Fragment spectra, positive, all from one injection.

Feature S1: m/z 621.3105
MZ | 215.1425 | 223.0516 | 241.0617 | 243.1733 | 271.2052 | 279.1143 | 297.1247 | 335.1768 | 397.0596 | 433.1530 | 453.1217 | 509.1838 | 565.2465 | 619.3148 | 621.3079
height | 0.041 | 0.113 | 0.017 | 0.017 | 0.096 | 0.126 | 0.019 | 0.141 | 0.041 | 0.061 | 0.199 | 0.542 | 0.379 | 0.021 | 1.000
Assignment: Likely formula C33H50O7P2 ([M+H]+, ion C33H51O7P2+). Likely class: Benzene and substituted derivatives. Observed at 4.7 min.
Structure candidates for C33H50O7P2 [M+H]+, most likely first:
- CC(C)(C)c1ccc(OP2OCC3(CO2)COP(=O)(Oc2ccc(C(C)(C)C)cc2C(C)(C)C)OC3)c(C(C)(C)C)c1 0.30
- CC(C)(C)c1ccc(OP2(=O)OCC3(CO2)COP(=O)(c2ccc(C(C)(C)C)cc2C(C)(C)C)OC3)c(C(C)(C)C)c1 (in silico) 0.04
- none of these 0.66
Annotated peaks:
- 215.1425 = C15H19O+
- 223.0516 = C11H12O3P+
- 271.2052 = C19H27O+
- 397.0596 = C17H19O7P2+
- 433.1530 = C19H31O7P2+
- 453.1217 = C21H27O7P2+
- 509.1838 = C25H35O7P2+
- 565.2465 = C29H43O7P2+ (C4H8 lost)
- 621.3079 = precursor

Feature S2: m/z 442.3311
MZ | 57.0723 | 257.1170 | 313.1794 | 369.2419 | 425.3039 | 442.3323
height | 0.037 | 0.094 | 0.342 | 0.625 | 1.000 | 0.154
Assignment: The ion is C28H44NO3+. Observed at 5.1 min.
Annotated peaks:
- 257.1170 = C16H17O3+
- 313.1794 = C20H25O3+
- 369.2419 = C24H33O3+ (C4H11N lost)
- 425.3039 = C28H41O3+ (NH3 lost)
- 442.3323 = precursor

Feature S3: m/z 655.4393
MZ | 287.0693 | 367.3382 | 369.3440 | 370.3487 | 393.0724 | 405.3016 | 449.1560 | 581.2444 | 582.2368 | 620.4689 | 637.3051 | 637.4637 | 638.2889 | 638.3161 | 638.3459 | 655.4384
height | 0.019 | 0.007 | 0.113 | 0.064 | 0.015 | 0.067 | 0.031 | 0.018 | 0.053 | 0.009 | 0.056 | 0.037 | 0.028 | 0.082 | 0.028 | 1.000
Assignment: No confident match or formula. Observed at 5.2 min.

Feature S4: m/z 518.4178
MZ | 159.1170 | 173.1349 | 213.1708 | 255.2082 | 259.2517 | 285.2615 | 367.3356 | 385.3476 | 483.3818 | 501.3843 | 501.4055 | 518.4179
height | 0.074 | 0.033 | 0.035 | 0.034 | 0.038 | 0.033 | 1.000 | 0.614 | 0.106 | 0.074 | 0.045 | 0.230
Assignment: Likely formula C32H52O4 ([M+NH4]+, ion C32H56NO4+). Likely class: Steroids and steroid derivatives. Observed at 5.3 min.
Annotated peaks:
- 159.1170 = C12H15+
- 367.3356 = C27H43+
- 385.3476 = C27H45O+
- 483.3818 = C32H51O3+ (H2O + NH3 lost)
- 518.4179 = precursor

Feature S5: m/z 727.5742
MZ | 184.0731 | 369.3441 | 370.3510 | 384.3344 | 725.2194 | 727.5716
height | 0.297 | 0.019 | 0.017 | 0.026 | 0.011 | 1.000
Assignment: SM 36:3;O2, C41H79N2O6P, [M+H]+; sphingomyelin by its class-specific fragments. Observed at 5.6 min.
Annotated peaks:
- 184.0731 = C5H15NO4P+
- 727.5716 = precursor

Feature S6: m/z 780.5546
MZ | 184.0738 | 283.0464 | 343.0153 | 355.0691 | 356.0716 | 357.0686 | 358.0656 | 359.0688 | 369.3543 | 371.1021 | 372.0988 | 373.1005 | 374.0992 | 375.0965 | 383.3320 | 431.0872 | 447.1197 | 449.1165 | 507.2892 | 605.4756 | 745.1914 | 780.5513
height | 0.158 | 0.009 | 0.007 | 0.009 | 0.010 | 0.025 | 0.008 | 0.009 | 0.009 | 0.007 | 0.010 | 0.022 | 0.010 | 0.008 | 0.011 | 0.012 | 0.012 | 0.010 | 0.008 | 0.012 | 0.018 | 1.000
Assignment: phosphatidylcholine; PC 36:5; C44H78NO8P; [M+H]+. Only the total of carbons and double bonds is known. Observed at 5.6 min.
Annotated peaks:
- 184.0738 = C5H15NO4P+
- 369.3543 = C27H45+
- 383.3320 = C27H43O+
- 507.2892 = C28H44O6P+
- 780.5513 = precursor

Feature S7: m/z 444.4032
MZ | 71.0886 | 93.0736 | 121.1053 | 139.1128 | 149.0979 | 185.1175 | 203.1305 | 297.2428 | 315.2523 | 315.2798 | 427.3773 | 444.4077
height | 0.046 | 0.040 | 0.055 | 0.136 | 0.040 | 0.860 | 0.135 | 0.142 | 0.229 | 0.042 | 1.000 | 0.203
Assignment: The ion is C26H54NO4+. Likely class: Fatty Acyls. Observed at 5.6 min.
Annotated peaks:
- 139.1128 = C9H15O+
- 185.1175 = C10H17O3+
- 315.2523 = C18H35O4+
- 427.3773 = C26H51O4+ (NH3 lost)
- 444.4077 = precursor

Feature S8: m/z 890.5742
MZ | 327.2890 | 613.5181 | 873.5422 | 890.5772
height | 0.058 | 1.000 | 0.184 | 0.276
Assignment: Likely formula C46H81O13P ([M+NH4]+, ion C46H85NO13P+). Likely class: Glycerophospholipids. Observed at 5.6 min.
Annotated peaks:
- 327.2890 = C20H39O3+
- 613.5181 = C40H69O4+
- 890.5772 = precursor

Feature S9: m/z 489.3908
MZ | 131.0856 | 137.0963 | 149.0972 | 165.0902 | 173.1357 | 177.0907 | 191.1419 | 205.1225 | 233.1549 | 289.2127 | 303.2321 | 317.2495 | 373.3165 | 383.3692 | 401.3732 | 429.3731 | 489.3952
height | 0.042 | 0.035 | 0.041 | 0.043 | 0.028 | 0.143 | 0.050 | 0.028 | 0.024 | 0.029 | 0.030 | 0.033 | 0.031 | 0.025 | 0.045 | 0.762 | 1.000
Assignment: The ion is C31H53O4+. Observed at 5.7 min.
Annotated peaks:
- 131.0856 = C10H11+
- 137.0963 = C9H13O+
- 149.0972 = C10H13O+
- 177.0907 = C11H13O2+
- 317.2495 = C21H33O2+
- 429.3731 = C29H49O2+ (C2H4O2 lost)
- 489.3952 = precursor

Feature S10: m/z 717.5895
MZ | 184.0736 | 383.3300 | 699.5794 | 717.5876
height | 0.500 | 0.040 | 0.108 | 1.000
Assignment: [M+H]+ of SM 35:1;O2, C40H81N2O6P (rule-based lipid annotation). Observed at 5.7 min.
Annotated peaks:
- 184.0736 = C5H15NO4P+
- 699.5794 = C40H80N2O5P+ (H2O lost)
- 717.5876 = precursor

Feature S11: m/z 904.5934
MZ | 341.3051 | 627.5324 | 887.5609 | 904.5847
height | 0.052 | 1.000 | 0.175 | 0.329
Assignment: Likely formula C47H83O13P ([M+NH4]+, ion C47H87NO13P+). Likely class: Glycerophospholipids. Observed at 6.0 min.
Annotated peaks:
- 341.3051 = C21H41O3+
- 627.5324 = C41H71O4+
- 887.5609 = C47H84O13P+ (NH3 lost)
- 904.5847 = precursor

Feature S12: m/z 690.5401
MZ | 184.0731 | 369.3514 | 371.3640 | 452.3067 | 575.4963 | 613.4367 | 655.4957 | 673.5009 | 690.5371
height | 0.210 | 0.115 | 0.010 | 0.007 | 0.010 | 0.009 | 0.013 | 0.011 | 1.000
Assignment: [M+H]+ of PC O-30:1, C38H76NO7P (rule-based lipid annotation). Only the total of carbons and double bonds is known. Observed at 6.1 min.
Annotated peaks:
- 184.0731 = C5H15NO4P+
- 369.3514 = C27H45+
- 690.5371 = precursor

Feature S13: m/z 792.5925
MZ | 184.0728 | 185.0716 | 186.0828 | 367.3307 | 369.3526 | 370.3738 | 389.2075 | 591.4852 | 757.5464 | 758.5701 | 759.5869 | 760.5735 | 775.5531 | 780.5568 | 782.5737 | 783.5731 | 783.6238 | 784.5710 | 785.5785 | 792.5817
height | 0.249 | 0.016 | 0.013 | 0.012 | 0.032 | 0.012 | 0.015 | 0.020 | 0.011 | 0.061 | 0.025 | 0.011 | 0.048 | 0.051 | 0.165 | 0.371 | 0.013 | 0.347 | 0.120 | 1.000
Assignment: Lipid: PC O-38:6 (C46H82NO7P, [M+H]+). Observed at 6.2 min.
Annotated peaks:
- 184.0728 = C5H15NO4P+
- 369.3526 = C27H45+

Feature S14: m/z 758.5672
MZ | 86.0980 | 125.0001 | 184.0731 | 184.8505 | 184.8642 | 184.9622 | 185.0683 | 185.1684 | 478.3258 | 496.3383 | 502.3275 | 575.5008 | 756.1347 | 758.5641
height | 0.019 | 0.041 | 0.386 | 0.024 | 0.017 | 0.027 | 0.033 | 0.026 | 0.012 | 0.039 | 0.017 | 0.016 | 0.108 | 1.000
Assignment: PC 34:2, C42H80NO8P, [M+H]+; phosphatidylcholine by its class-specific fragments. Sum composition; the individual chains are not resolved. Observed at 6.3 min.
Annotated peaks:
- 125.0001 = C2H6O4P+
- 184.0731 = C5H15NO4P+
- 496.3383 = C24H51NO7P+
- 502.3275 = C26H49NO6P+
- 758.5641 = precursor

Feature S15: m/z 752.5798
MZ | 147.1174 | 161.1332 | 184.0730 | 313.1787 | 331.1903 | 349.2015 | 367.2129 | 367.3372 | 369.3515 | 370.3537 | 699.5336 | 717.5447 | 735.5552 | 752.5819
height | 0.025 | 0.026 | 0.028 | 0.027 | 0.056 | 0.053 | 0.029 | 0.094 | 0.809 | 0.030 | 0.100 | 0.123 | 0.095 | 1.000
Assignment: Likely formula C47H74O6 ([M+NH4]+, ion C47H78NO6+). Likely class: Steroids and steroid derivatives. Observed at 6.6 min.
Annotated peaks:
- 331.1903 = C20H27O4+
- 349.2015 = C20H29O5+
- 367.3372 = C27H43+
- 369.3515 = C27H45+
- 699.5336 = C47H71O4+ (2 H2O + NH3 lost)
- 717.5447 = C47H73O5+ (H2O + NH3 lost)
- 735.5552 = C47H75O6+ (NH3 lost)
- 752.5819 = precursor

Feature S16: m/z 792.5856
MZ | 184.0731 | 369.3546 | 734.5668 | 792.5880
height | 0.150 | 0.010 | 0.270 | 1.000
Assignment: Level 3: PC O-38:6 | C46H82NO7P | [M+H]+. Observed at 6.6 min.
Annotated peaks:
- 184.0731 = C5H15NO4P+
- 734.5668 = C44H79O6P+•
- 792.5880 = precursor

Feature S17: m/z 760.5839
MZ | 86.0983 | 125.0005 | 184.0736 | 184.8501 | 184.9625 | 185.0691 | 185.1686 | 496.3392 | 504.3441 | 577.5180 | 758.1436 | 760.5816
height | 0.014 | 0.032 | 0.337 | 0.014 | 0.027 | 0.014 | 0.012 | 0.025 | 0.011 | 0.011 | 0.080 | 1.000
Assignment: Fragments are those of a phosphatidylcholine. Mass fits PC 34:1, C42H82NO8P, as [M+H]+. Observed at 6.7 min.
Annotated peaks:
- 125.0005 = C2H6O4P+
- 184.0736 = C5H15NO4P+
- 496.3392 = C24H51NO7P+
- 760.5816 = precursor

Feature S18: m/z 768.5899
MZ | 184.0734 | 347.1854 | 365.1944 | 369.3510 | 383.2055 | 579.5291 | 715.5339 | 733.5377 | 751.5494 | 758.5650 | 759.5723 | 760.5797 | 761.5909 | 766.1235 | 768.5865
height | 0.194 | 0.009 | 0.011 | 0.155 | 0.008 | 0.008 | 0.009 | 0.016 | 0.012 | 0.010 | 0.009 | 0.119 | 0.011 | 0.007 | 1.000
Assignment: ether phosphatidylcholine; PC O-36:4; C44H82NO7P; [M+H]+. Observed at 6.7 min.
Annotated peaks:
- 184.0734 = C5H15NO4P+
- 369.3510 = C27H45+
- 768.5865 = precursor

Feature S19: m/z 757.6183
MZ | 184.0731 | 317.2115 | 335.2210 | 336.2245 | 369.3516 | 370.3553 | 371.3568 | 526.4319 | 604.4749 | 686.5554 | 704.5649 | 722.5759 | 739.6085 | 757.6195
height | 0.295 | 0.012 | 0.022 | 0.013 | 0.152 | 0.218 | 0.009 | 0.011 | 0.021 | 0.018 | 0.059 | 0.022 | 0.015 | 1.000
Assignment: SM 38:2;O2, C43H85N2O6P, [M+H]+; sphingomyelin by its class-specific fragments. Observed at 6.7 min.
Annotated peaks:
- 184.0731 = C5H15NO4P+
- 317.2115 = C20H29O3+
- 369.3516 = C27H45+
- 604.4749 = C33H67NO6P+
- 739.6085 = C43H84N2O5P+ (H2O lost)
- 757.6195 = precursor

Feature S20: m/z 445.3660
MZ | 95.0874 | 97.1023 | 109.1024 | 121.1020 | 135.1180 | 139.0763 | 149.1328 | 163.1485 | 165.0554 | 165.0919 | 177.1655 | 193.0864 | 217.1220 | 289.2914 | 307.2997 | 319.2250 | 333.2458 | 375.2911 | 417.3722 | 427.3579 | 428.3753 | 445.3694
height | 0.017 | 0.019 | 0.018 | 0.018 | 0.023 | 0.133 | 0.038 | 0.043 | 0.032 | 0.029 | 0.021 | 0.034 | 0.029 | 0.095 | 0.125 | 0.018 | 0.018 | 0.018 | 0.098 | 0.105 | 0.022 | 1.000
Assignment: The ion is C29H49O3+. Observed at 6.8 min.
Annotated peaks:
- 97.1023 = C7H13+
- 121.1020 = C9H13+
- 135.1180 = C10H15+
- 139.0763 = C8H11O2+
- 149.1328 = C11H17+
- 163.1485 = C12H19+
- 165.0554 = C9H9O3+
- 165.0919 = C10H13O2+
- 193.0864 = C11H13O3+
- 217.1220 = C14H17O2+
- 307.2997 = C21H39O+
- 375.2911 = C24H39O3+ (C5H10 lost)
- 417.3722 = C28H49O2+ (CO lost)
- 427.3579 = C29H47O2+ (H2O lost)
- 445.3694 = precursor

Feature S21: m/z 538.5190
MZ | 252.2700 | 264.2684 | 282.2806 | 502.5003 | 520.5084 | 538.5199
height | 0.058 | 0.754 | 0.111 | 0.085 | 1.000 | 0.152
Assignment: [M+H]+ of Cer 18:1;O2/16:0, C34H67NO3 (rule-based lipid annotation). Double-bond positions are not determined. Observed at 6.9 min.
Annotated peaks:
- 252.2700 = C17H34N+
- 264.2684 = C18H34N+
- 282.2806 = C18H36NO+
- 502.5003 = C34H64NO+ (2 H2O lost)
- 520.5084 = C34H66NO2+ (H2O lost)
- 538.5199 = precursor

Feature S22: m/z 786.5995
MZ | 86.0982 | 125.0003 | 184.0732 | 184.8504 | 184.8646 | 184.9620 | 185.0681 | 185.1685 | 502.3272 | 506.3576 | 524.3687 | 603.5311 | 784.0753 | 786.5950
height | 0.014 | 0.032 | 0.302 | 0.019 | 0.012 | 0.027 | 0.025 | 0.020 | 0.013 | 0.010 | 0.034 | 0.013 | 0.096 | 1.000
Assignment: phosphatidylcholine; PC 36:2; C44H84NO8P; [M+H]+. Only the total of carbons and double bonds is known. Observed at 6.9 min.
Annotated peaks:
- 125.0003 = C2H6O4P+
- 184.0732 = C5H15NO4P+
- 502.3272 = C26H49NO6P+
- 786.5950 = precursor

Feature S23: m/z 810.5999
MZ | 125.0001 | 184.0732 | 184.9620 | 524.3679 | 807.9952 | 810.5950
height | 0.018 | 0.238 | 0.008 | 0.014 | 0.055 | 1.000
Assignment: PC 38:4, C46H84NO8P, [M+H]+; phosphatidylcholine by its class-specific fragments. Sum composition; the individual chains are not resolved. Observed at 6.9 min.
Annotated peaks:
- 125.0001 = C2H6O4P+
- 184.0732 = C5H15NO4P+
- 810.5950 = precursor

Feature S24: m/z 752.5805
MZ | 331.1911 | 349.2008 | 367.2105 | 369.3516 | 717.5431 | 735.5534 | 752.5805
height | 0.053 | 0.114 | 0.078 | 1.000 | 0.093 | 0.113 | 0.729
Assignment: Likely formula C47H74O6 ([M+NH4]+, ion C47H78NO6+). Likely class: Steroids and steroid derivatives. Observed at 7.0 min.
Annotated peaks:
- 331.1911 = C20H27O4+
- 349.2008 = C20H29O5+
- 367.2105 = C20H31O6+
- 369.3516 = C27H45+
- 717.5431 = C47H73O5+ (H2O + NH3 lost)
- 735.5534 = C47H75O6+ (NH3 lost)
- 752.5805 = precursor

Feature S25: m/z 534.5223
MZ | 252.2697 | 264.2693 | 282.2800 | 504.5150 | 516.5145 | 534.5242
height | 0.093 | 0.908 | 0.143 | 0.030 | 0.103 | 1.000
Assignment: The ion is C35H68NO2+. Likely class: Sphingolipids. Observed at 7.1 min.
Annotated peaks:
- 252.2697 = C17H34N+
- 264.2693 = C18H34N+
- 282.2800 = C18H36NO+
- 516.5145 = C35H66NO+ (H2O lost)
- 534.5242 = precursor

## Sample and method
Sample origin: Rattus norvegicus
Feeding state: Fast
Material: plasma
Treatment: caloric restriction 40%
Time: 52 weeks of diet
Method: reversed phase LC-QTOF
Genotype: high capacity runner
Title: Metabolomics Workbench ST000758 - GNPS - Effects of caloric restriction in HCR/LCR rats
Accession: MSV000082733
